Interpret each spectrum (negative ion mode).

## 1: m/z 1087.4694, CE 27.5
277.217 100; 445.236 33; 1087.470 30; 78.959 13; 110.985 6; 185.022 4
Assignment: No confident match or formula.

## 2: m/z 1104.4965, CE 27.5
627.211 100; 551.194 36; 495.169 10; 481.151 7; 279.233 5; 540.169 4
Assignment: Not annotated.

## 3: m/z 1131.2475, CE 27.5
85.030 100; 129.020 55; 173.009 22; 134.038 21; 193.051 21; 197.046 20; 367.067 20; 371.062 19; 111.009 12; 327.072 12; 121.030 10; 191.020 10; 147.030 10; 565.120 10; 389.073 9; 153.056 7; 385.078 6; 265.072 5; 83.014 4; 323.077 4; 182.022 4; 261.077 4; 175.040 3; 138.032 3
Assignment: Composition C50H51O30-; not identified further.
Peak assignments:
- 83.014: C4H3O2-
- 85.030: C4H5O2-
- 111.009: C5H3O3-
- 121.030: C7H5O2-
- 129.020: C5H5O4-
- 134.038: C8H6O2-•
- 147.030: C5H7O5-
- 153.056: C8H9O3-
- 173.009: C6H5O6-
- 191.020: C6H7O7-
- 193.051: C10H9O4-
- 197.046: C9H9O5-
- 265.072: C13H13O6-
- 327.072: C14H15O9-
- 367.067: C16H15O10-
- 371.062: C15H15O11-
- 385.078: C16H17O11-
- 389.073: C15H17O12-

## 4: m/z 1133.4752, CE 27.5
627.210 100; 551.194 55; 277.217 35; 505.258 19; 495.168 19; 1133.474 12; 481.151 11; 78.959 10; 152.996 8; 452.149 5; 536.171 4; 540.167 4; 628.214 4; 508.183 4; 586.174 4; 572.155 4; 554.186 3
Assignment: No confident match or formula.

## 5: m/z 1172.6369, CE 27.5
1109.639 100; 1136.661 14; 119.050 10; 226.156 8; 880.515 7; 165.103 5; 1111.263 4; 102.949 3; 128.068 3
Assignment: No confident match or formula.

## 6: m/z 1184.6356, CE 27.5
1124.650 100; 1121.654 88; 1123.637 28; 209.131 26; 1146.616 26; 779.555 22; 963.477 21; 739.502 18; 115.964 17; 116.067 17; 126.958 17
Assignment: Not annotated.

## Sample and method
Species named by the depositors: Leonurus japonicus
Instrument: Q Exactive
Study: Reference metabolome of Leonurus japonicus, several tissues, redundant spectra removed
